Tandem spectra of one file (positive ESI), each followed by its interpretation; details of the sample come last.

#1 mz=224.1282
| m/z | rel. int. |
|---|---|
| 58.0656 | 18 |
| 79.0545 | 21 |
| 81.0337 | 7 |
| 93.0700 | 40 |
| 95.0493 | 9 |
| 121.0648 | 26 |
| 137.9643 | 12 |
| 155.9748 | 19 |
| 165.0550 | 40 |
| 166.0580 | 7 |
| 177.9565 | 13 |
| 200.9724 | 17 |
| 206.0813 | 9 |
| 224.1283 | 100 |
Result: The ion is C12H18NO3+. It comes off at 1.9 min.
Peak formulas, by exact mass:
m/z 58.0656 C3H8N+
m/z 79.0545 C6H7+
m/z 81.0337 C5H5O+
m/z 93.0700 C7H9+
m/z 95.0493 C6H7O+
m/z 121.0648 C8H9O+
m/z 165.0550 C9H9O3+
m/z 224.1283 C12H18NO3+ (precursor)

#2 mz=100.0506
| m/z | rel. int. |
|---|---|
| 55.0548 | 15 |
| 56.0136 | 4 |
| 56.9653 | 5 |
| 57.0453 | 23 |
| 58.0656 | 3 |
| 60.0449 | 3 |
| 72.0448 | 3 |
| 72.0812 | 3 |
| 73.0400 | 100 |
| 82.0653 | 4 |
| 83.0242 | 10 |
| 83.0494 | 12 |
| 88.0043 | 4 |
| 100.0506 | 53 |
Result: Ion C3H6N3O+, likely [M+H]+ of C3H5N3O; structure open. It comes off at 1.9 min.
Structure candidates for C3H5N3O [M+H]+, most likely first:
cyanomethylurea, N#CCNC(N)=O: 13%
5-amino-1H-imidazol-4-ol, Nc1[nH]cnc1O: 7%
N=C1OC(=N)C1N (in silico): 6%
4-amino-1,3-dihydroimidazol-2-one, Nc1c[nH]c(=O)[nH]1: 5%
2,5-dihydro-1H-1,3,5-triazin-6-one, O=C1NC=NCN1: 5%
none of these: 64%
Peak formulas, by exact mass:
m/z 56.0136 C2H2NO+
m/z 57.0453 C2H5N2+
m/z 73.0400 C2H5N2O+
m/z 83.0242 C3H3N2O+
m/z 100.0506 C3H6N3O+ (precursor)

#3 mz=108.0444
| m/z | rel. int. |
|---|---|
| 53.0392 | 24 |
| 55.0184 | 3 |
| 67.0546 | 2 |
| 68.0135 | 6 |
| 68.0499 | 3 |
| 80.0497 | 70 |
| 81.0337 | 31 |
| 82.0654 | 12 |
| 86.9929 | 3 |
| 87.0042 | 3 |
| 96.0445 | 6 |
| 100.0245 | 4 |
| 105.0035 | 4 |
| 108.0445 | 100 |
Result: The ion is C6H6NO+. It comes off at 1.9 min.
Structure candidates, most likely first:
3-amino-4-hydroxycyclohexa-2,5-dien-1-one, NC1=CC(=O)C=CC1O as [M+H-H2O]+: 9%
Pyridine-3-carbaldehyde, O=Cc1cccnc1 as [M+H]+: 5%
none of these: 86%
Peak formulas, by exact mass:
m/z 53.0392 C4H5+
m/z 55.0184 C3H3O+
m/z 68.0135 C3H2NO+
m/z 80.0497 C5H6N+
m/z 81.0337 C5H5O+
m/z 108.0445 C6H6NO+ (precursor)

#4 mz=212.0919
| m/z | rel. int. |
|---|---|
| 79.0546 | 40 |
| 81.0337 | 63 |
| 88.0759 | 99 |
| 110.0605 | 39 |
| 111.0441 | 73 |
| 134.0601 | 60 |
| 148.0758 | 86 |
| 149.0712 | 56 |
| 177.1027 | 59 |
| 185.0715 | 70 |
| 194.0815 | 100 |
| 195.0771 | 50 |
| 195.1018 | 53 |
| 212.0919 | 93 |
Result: No annotation. It comes off at 1.9 min.

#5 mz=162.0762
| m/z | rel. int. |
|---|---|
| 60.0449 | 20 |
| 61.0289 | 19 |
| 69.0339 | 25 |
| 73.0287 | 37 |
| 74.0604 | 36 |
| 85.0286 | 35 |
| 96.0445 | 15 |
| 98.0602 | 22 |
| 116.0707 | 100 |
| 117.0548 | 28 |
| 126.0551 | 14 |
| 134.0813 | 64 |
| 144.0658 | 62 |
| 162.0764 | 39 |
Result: The ion is C6H12NO4+. It comes off at 1.9 min.
Peak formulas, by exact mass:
m/z 60.0449 C2H6NO+
m/z 61.0289 C2H5O2+
m/z 69.0339 C4H5O+
m/z 73.0287 C3H5O2+
m/z 74.0604 C3H8NO+
m/z 85.0286 C4H5O2+
m/z 96.0445 C5H6NO+
m/z 98.0602 C5H8NO+
m/z 116.0707 C5H10NO2+
m/z 117.0548 C5H9O3+
m/z 126.0551 C6H8NO2+
m/z 134.0813 C5H12NO3+
m/z 144.0658 C6H10NO3+
m/z 162.0764 C6H12NO4+ (precursor)

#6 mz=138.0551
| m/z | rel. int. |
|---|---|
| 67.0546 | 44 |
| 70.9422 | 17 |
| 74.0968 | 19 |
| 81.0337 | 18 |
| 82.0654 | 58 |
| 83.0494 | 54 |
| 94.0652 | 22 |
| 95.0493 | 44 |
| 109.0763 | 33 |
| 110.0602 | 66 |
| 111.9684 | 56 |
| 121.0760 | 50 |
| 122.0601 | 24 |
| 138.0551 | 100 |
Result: The ion is C7H8NO2+. It comes off at 1.9 min.
Peak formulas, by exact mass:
m/z 67.0546 C5H7+
m/z 81.0337 C5H5O+
m/z 82.0654 C5H8N+
m/z 83.0494 C5H7O+
m/z 94.0652 C6H8N+
m/z 95.0493 C6H7O+
m/z 110.0602 C6H8NO+
m/z 138.0551 C7H8NO2+ (precursor)

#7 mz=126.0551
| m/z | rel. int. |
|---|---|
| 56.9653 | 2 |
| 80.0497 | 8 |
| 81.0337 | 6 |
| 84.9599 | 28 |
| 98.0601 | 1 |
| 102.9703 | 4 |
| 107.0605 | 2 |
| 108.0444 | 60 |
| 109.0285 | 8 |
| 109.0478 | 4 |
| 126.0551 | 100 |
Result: Ion C6H8NO2+, likely [M+H]+ of C6H7NO2; structure open. Class: Phenols. It comes off at 1.9 min.
Structure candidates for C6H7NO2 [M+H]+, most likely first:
4-aminobenzene-1,3-diol, Nc1ccc(O)cc1O: 6%
4-Aminocatechol, Nc1ccc(O)c(O)c1: 6%
3-aminobenzene-1,2-diol, Nc1cccc(O)c1O: 6%
2-aminobenzene-1,3-diol, Nc1c(O)cccc1O: 5%
aminohydroquinone, Nc1cc(O)ccc1O: 4%
none of these: 73%
Peak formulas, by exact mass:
m/z 80.0497 C5H6N+
m/z 81.0337 C5H5O+
m/z 108.0444 C6H6NO+
m/z 109.0285 C6H5O2+
m/z 126.0551 C6H8NO2+ (precursor)

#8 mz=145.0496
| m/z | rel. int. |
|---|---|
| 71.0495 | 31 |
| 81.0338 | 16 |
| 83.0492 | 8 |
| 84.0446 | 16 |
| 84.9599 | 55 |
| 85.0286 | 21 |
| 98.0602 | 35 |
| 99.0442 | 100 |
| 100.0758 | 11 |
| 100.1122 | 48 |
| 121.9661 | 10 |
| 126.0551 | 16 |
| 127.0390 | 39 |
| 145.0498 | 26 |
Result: The ion is C6H9O4+. It comes off at 1.9 min.
Peak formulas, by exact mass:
m/z 71.0495 C4H7O+
m/z 81.0338 C5H5O+
m/z 83.0492 C5H7O+
m/z 85.0286 C4H5O2+
m/z 99.0442 C5H7O2+
m/z 127.0390 C6H7O3+
m/z 145.0498 C6H9O4+ (precursor)

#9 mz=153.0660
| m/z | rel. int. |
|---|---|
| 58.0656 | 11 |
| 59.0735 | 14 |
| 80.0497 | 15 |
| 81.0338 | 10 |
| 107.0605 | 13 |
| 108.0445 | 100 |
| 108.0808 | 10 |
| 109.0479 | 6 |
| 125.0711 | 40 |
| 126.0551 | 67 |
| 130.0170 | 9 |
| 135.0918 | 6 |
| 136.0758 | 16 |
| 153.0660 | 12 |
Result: Ion C7H9N2O2+, likely [M+H]+ of C7H8N2O2; structure open. It comes off at 1.9 min.
Peak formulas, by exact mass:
m/z 80.0497 C5H6N+
m/z 81.0338 C5H5O+
m/z 107.0605 C6H7N2+
m/z 108.0445 C6H6NO+
m/z 125.0711 C6H9N2O+
m/z 126.0551 C6H8NO2+
m/z 153.0660 C7H9N2O2+ (precursor)

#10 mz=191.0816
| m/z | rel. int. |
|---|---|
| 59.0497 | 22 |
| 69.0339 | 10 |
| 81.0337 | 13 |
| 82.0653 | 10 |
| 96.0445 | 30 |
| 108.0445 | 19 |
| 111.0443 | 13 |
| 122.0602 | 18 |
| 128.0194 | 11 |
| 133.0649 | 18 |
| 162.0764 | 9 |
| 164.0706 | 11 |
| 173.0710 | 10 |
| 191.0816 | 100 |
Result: The ion is C10H11N2O2+. It comes off at 2.0 min.
Peak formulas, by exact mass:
m/z 59.0497 C3H7O+
m/z 69.0339 C4H5O+
m/z 81.0337 C5H5O+
m/z 82.0653 C5H8N+
m/z 96.0445 C5H6NO+
m/z 108.0445 C6H6NO+
m/z 111.0443 C6H7O2+
m/z 122.0602 C7H8NO+
m/z 133.0649 C9H9O+
m/z 164.0706 C9H10NO2+
m/z 173.0710 C10H9N2O+
m/z 191.0816 C10H11N2O2+ (precursor)

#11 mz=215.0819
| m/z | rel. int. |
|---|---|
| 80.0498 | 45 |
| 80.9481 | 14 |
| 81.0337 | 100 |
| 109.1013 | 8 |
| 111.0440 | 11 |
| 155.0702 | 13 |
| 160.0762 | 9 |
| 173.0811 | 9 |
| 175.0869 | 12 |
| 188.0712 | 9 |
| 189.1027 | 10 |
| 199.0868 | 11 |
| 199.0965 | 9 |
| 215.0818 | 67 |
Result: The ion is C12H11N2O2+. It comes off at 2.0 min.
Peak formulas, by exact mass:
m/z 80.0498 C5H6N+
m/z 81.0337 C5H5O+
m/z 111.0440 C6H7O2+
m/z 160.0762 C10H10NO+
m/z 188.0712 C11H10NO2+
m/z 215.0818 C12H11N2O2+ (precursor)

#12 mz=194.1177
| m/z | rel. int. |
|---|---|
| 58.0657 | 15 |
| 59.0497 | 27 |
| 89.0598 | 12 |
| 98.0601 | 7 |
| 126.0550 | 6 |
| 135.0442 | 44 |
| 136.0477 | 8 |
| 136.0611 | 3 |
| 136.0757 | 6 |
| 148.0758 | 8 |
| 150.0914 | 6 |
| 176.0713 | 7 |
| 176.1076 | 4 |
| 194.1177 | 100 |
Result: The ion is C11H16NO2+. Class: Benzodioxoles. It comes off at 2.0 min.
Structure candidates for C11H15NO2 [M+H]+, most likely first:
3,4-Methylenedioxy-N-methylamphetamine (MDMA), CNC(C)Cc1ccc2c(c1)OCO2: 48%
none of these: 52%
Peak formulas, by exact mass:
m/z 58.0657 C3H8N+
m/z 59.0497 C3H7O+
m/z 98.0601 C5H8NO+
m/z 126.0550 C6H8NO2+
m/z 135.0442 C8H7O2+
m/z 136.0757 C8H10NO+
m/z 148.0758 C9H10NO+
m/z 150.0914 C9H12NO+
m/z 176.1076 C11H14NO+
m/z 194.1177 C11H16NO2+ (precursor)

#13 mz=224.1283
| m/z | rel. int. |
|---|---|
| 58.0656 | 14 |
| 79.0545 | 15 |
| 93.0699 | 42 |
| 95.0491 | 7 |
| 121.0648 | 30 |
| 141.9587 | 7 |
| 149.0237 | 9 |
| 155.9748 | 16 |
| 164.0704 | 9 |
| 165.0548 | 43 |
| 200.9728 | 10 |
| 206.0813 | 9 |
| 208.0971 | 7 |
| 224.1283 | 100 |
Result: The ion is C12H18NO3+. It comes off at 2.0 min.
Peak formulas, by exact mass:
m/z 58.0656 C3H8N+
m/z 79.0545 C6H7+
m/z 93.0699 C7H9+
m/z 95.0491 C6H7O+
m/z 121.0648 C8H9O+
m/z 164.0704 C9H10NO2+
m/z 165.0548 C9H9O3+
m/z 208.0971 C11H14NO3+
m/z 224.1283 C12H18NO3+ (precursor)

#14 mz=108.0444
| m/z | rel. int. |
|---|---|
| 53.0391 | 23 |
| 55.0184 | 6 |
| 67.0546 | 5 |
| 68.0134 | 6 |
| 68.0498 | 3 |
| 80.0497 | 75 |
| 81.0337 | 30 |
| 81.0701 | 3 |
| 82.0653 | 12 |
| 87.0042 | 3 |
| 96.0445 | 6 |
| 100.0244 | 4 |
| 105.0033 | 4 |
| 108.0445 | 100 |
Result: The ion is C6H6NO+. It comes off at 2.0 min.
Structure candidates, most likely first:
3-amino-4-hydroxycyclohexa-2,5-dien-1-one, NC1=CC(=O)C=CC1O as [M+H-H2O]+: 18%
Pyridine-3-carbaldehyde, O=Cc1cccnc1 as [M+H]+: 5%
none of these: 77%
Peak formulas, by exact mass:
m/z 53.0391 C4H5+
m/z 55.0184 C3H3O+
m/z 68.0134 C3H2NO+
m/z 80.0497 C5H6N+
m/z 81.0337 C5H5O+
m/z 108.0445 C6H6NO+ (precursor)

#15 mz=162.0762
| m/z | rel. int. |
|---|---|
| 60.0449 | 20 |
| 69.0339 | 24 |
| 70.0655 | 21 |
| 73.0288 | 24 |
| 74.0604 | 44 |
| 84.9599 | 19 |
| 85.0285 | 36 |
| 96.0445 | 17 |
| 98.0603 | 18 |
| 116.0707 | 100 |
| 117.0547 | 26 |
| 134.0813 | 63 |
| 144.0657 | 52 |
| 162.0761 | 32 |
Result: The ion is C6H12NO4+. It comes off at 2.1 min.
Peak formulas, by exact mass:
m/z 60.0449 C2H6NO+
m/z 69.0339 C4H5O+
m/z 70.0655 C4H8N+
m/z 73.0288 C3H5O2+
m/z 74.0604 C3H8NO+
m/z 85.0285 C4H5O2+
m/z 96.0445 C5H6NO+
m/z 98.0603 C5H8NO+
m/z 116.0707 C5H10NO2+
m/z 117.0547 C5H9O3+
m/z 134.0813 C5H12NO3+
m/z 144.0657 C6H10NO3+
m/z 162.0761 C6H12NO4+ (precursor)

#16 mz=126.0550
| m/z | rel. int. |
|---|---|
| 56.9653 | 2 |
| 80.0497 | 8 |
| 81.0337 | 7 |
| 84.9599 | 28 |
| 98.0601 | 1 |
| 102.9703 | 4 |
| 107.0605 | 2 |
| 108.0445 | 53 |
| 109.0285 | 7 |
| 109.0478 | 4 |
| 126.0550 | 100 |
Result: Ion C6H8NO2+, likely [M+H]+ of C6H7NO2; structure open. Class: Phenols. It comes off at 2.1 min.
Structure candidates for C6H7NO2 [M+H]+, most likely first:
4-aminobenzene-1,3-diol, Nc1ccc(O)cc1O: 6%
4-Aminocatechol, Nc1ccc(O)c(O)c1: 6%
3-aminobenzene-1,2-diol, Nc1cccc(O)c1O: 6%
2-aminobenzene-1,3-diol, Nc1c(O)cccc1O: 5%
aminohydroquinone, Nc1cc(O)ccc1O: 4%
none of these: 73%
Peak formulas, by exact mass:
m/z 80.0497 C5H6N+
m/z 81.0337 C5H5O+
m/z 108.0445 C6H6NO+
m/z 109.0285 C6H5O2+
m/z 126.0550 C6H8NO2+ (precursor)

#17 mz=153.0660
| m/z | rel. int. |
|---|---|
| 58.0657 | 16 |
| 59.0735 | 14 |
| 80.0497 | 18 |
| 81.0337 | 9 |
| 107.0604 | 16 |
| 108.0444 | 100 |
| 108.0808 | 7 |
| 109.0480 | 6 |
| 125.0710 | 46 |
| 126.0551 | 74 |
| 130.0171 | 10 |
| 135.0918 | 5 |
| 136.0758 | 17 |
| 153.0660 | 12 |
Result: Ion C7H9N2O2+, likely [M+H]+ of C7H8N2O2; structure open. It comes off at 2.2 min.
Peak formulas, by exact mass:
m/z 80.0497 C5H6N+
m/z 81.0337 C5H5O+
m/z 107.0604 C6H7N2+
m/z 108.0444 C6H6NO+
m/z 125.0710 C6H9N2O+
m/z 126.0551 C6H8NO2+
m/z 153.0660 C7H9N2O2+ (precursor)

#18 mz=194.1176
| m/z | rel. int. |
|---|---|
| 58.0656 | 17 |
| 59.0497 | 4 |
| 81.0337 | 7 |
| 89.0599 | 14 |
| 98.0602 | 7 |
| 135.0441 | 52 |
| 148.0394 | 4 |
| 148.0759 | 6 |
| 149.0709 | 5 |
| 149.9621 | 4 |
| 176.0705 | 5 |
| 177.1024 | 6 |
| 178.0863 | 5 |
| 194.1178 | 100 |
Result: The ion is C11H16NO2+. It comes off at 2.2 min.
Structure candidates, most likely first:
(3-carboxyphenyl)methyl-trimethylazanium, C[N+](C)(C)Cc1cccc(C(=O)O)c1 as [M]+: 22%
(4-carboxyphenyl)methyl-trimethylazanium, C[N+](C)(C)Cc1ccc(C(=O)O)cc1 as [M]+: 15%
1,3-Benzodioxolylbutanamine, CCC(N)Cc1ccc2c(c1)OCO2 as [M+H]+: 8%
C[N+](C)(C)Cc1ccc2c(c1)OCO2 as [M]+ (in silico): 3%
none of these: 52%
Peak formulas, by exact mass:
m/z 58.0656 C3H8N+
m/z 59.0497 C3H7O+
m/z 81.0337 C5H5O+
m/z 98.0602 C5H8NO+
m/z 135.0441 C8H7O2+
m/z 148.0759 C9H10NO+
m/z 178.0863 C10H12NO2+
m/z 194.1178 C11H16NO2+ (precursor)

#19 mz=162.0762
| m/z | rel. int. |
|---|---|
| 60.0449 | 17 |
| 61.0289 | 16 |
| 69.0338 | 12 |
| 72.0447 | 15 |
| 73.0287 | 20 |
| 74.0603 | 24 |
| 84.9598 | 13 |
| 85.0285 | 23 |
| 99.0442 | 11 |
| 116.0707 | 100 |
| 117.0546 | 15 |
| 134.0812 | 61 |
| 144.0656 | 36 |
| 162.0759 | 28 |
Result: The ion is C6H12NO4+. It comes off at 2.2 min.
Peak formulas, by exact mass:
m/z 60.0449 C2H6NO+
m/z 61.0289 C2H5O2+
m/z 69.0338 C4H5O+
m/z 72.0447 C3H6NO+
m/z 73.0287 C3H5O2+
m/z 74.0603 C3H8NO+
m/z 85.0285 C4H5O2+
m/z 99.0442 C5H7O2+
m/z 116.0707 C5H10NO2+
m/z 117.0546 C5H9O3+
m/z 134.0812 C5H12NO3+
m/z 144.0656 C6H10NO3+
m/z 162.0759 C6H12NO4+ (precursor)

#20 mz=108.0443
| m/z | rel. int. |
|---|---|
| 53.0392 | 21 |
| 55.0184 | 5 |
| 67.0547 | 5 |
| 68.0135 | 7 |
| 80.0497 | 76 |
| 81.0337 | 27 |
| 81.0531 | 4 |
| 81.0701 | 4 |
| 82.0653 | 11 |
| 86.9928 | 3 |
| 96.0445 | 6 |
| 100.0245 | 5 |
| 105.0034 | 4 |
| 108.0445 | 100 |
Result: The ion is C6H6NO+. It comes off at 2.2 min.
Structure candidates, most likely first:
3-amino-4-hydroxycyclohexa-2,5-dien-1-one, NC1=CC(=O)C=CC1O as [M+H-H2O]+: 18%
Pyridine-3-carbaldehyde, O=Cc1cccnc1 as [M+H]+: 5%
none of these: 77%
Peak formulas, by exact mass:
m/z 53.0392 C4H5+
m/z 55.0184 C3H3O+
m/z 68.0135 C3H2NO+
m/z 80.0497 C5H6N+
m/z 81.0337 C5H5O+
m/z 108.0445 C6H6NO+ (precursor)

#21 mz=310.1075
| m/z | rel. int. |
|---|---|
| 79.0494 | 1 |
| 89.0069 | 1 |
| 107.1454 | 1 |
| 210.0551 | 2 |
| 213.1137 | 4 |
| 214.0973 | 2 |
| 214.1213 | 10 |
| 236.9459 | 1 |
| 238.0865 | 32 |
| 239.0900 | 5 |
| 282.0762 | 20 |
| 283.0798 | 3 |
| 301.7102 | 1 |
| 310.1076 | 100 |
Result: Unknown. It comes off at 2.3 min.

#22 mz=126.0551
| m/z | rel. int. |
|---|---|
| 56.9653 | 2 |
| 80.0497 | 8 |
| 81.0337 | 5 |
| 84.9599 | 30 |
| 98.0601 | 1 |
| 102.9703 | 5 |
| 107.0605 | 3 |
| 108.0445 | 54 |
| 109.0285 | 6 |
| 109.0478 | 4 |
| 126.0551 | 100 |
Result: Ion C6H8NO2+, likely [M+H]+ of C6H7NO2; structure open. Class: Phenols. It comes off at 2.3 min.
Structure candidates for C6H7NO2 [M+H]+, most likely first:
4-aminobenzene-1,3-diol, Nc1ccc(O)cc1O: 6%
4-Aminocatechol, Nc1ccc(O)c(O)c1: 6%
3-aminobenzene-1,2-diol, Nc1cccc(O)c1O: 6%
2-aminobenzene-1,3-diol, Nc1c(O)cccc1O: 5%
aminohydroquinone, Nc1cc(O)ccc1O: 4%
none of these: 73%
Peak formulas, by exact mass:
m/z 80.0497 C5H6N+
m/z 81.0337 C5H5O+
m/z 108.0445 C6H6NO+
m/z 109.0285 C6H5O2+
m/z 126.0551 C6H8NO2+ (precursor)

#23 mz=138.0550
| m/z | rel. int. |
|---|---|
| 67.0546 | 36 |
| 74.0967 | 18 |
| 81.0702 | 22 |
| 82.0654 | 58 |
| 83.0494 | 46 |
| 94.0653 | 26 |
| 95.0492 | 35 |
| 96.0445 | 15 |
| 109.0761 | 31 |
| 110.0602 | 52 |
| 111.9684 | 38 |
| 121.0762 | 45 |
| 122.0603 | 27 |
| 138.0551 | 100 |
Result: The ion is C7H8NO2+. It comes off at 2.3 min.
Peak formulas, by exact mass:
m/z 67.0546 C5H7+
m/z 82.0654 C5H8N+
m/z 83.0494 C5H7O+
m/z 94.0653 C6H8N+
m/z 95.0492 C6H7O+
m/z 96.0445 C5H6NO+
m/z 110.0602 C6H8NO+
m/z 138.0551 C7H8NO2+ (precursor)

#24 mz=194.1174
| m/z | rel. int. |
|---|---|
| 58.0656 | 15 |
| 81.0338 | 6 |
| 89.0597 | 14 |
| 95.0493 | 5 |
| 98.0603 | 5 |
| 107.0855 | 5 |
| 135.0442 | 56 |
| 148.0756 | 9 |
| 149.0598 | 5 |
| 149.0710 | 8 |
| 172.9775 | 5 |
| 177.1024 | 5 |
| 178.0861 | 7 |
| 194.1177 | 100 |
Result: The ion is C11H16NO2+. It comes off at 2.4 min.
Structure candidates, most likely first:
(3-carboxyphenyl)methyl-trimethylazanium, C[N+](C)(C)Cc1cccc(C(=O)O)c1 as [M]+: 21%
(4-carboxyphenyl)methyl-trimethylazanium, C[N+](C)(C)Cc1ccc(C(=O)O)cc1 as [M]+: 15%
1,3-Benzodioxolylbutanamine, CCC(N)Cc1ccc2c(c1)OCO2 as [M+H]+: 8%
C[N+](C)(C)Cc1ccc2c(c1)OCO2 as [M]+ (in silico): 3%
none of these: 53%
Peak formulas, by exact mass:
m/z 58.0656 C3H8N+
m/z 81.0338 C5H5O+
m/z 95.0493 C6H7O+
m/z 98.0603 C5H8NO+
m/z 107.0855 C8H11+
m/z 135.0442 C8H7O2+
m/z 148.0756 C9H10NO+
m/z 149.0598 C9H9O2+
m/z 178.0861 C10H12NO2+
m/z 194.1177 C11H16NO2+ (precursor)

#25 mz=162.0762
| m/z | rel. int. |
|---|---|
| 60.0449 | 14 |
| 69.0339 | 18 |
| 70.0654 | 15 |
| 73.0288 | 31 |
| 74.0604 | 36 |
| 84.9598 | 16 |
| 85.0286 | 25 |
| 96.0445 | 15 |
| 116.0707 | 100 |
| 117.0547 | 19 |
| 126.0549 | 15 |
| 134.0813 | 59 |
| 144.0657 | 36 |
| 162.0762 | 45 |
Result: The ion is C6H12NO4+. It comes off at 2.4 min.
Peak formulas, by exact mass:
m/z 60.0449 C2H6NO+
m/z 69.0339 C4H5O+
m/z 70.0654 C4H8N+
m/z 73.0288 C3H5O2+
m/z 74.0604 C3H8NO+
m/z 85.0286 C4H5O2+
m/z 96.0445 C5H6NO+
m/z 116.0707 C5H10NO2+
m/z 117.0547 C5H9O3+
m/z 126.0549 C6H8NO2+
m/z 134.0813 C5H12NO3+
m/z 144.0657 C6H10NO3+
m/z 162.0762 C6H12NO4+ (precursor)

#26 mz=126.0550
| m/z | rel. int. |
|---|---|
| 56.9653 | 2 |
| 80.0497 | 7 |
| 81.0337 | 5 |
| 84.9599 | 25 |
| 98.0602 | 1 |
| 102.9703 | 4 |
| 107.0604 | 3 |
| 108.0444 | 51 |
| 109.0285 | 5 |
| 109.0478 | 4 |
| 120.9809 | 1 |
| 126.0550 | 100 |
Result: Ion C6H8NO2+, likely [M+H]+ of C6H7NO2; structure open. Class: Phenols. It comes off at 2.4 min.
Structure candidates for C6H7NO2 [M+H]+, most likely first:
4-aminobenzene-1,3-diol, Nc1ccc(O)cc1O: 11%
4-Aminocatechol, Nc1ccc(O)c(O)c1: 11%
3-aminobenzene-1,2-diol, Nc1cccc(O)c1O: 7%
2-aminobenzene-1,3-diol, Nc1c(O)cccc1O: 5%
aminohydroquinone, Nc1cc(O)ccc1O: 4%
none of these: 62%
Peak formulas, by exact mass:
m/z 80.0497 C5H6N+
m/z 81.0337 C5H5O+
m/z 108.0444 C6H6NO+
m/z 109.0285 C6H5O2+
m/z 126.0550 C6H8NO2+ (precursor)

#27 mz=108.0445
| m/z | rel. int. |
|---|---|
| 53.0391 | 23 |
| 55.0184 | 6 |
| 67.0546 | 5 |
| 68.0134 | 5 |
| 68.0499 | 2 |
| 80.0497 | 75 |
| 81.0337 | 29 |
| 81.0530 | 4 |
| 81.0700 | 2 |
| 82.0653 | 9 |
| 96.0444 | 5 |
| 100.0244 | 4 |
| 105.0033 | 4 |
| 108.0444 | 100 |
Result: The ion is C6H6NO+. It comes off at 2.4 min.
Structure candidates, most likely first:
3-amino-4-hydroxycyclohexa-2,5-dien-1-one, NC1=CC(=O)C=CC1O as [M+H-H2O]+: 18%
Pyridine-3-carbaldehyde, O=Cc1cccnc1 as [M+H]+: 5%
none of these: 77%
Peak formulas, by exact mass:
m/z 53.0391 C4H5+
m/z 55.0184 C3H3O+
m/z 68.0134 C3H2NO+
m/z 80.0497 C5H6N+
m/z 81.0337 C5H5O+
m/z 108.0444 C6H6NO+ (precursor)

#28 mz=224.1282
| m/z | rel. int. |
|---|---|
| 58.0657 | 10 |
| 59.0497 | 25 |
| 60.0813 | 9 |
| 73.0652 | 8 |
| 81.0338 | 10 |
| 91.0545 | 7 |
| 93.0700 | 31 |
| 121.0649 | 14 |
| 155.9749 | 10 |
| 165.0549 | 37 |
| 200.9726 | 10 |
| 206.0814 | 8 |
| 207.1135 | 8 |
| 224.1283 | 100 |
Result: The ion is C12H18NO3+. It comes off at 2.5 min.
Peak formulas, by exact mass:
m/z 58.0657 C3H8N+
m/z 59.0497 C3H7O+
m/z 60.0813 C3H10N+
m/z 73.0652 C4H9O+
m/z 81.0338 C5H5O+
m/z 91.0545 C7H7+
m/z 93.0700 C7H9+
m/z 121.0649 C8H9O+
m/z 165.0549 C9H9O3+
m/z 224.1283 C12H18NO3+ (precursor)

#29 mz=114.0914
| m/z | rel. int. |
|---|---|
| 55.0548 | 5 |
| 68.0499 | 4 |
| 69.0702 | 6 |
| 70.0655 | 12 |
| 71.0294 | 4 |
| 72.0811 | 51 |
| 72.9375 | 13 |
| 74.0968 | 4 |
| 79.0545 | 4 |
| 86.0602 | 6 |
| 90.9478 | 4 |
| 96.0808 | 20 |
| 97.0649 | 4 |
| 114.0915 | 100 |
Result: The ion is C6H12NO+. It comes off at 2.5 min.
Peak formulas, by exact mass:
m/z 55.0548 C4H7+
m/z 68.0499 C4H6N+
m/z 69.0702 C5H9+
m/z 70.0655 C4H8N+
m/z 72.0811 C4H10N+
m/z 79.0545 C6H7+
m/z 86.0602 C4H8NO+
m/z 96.0808 C6H10N+
m/z 97.0649 C6H9O+
m/z 114.0915 C6H12NO+ (precursor)

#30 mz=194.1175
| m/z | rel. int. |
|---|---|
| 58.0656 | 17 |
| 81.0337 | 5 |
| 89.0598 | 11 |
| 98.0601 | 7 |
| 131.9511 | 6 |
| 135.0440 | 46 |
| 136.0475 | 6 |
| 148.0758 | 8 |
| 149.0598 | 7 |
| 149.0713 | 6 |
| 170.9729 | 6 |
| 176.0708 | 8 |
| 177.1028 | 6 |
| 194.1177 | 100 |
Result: The ion is C11H16NO2+. It comes off at 2.6 min.
Structure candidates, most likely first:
(3-carboxyphenyl)methyl-trimethylazanium, C[N+](C)(C)Cc1cccc(C(=O)O)c1 as [M]+: 21%
(4-carboxyphenyl)methyl-trimethylazanium, C[N+](C)(C)Cc1ccc(C(=O)O)cc1 as [M]+: 15%
1,3-Benzodioxolylbutanamine, CCC(N)Cc1ccc2c(c1)OCO2 as [M+H]+: 8%
C[N+](C)(C)Cc1ccc2c(c1)OCO2 as [M]+ (in silico): 3%
none of these: 53%
Peak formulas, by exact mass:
m/z 58.0656 C3H8N+
m/z 81.0337 C5H5O+
m/z 98.0601 C5H8NO+
m/z 135.0440 C8H7O2+
m/z 148.0758 C9H10NO+
m/z 149.0598 C9H9O2+
m/z 194.1177 C11H16NO2+ (precursor)

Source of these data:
Mass spectrometer: Q Exactive
Run details: method: pooled QC mix; run type: pooled QC
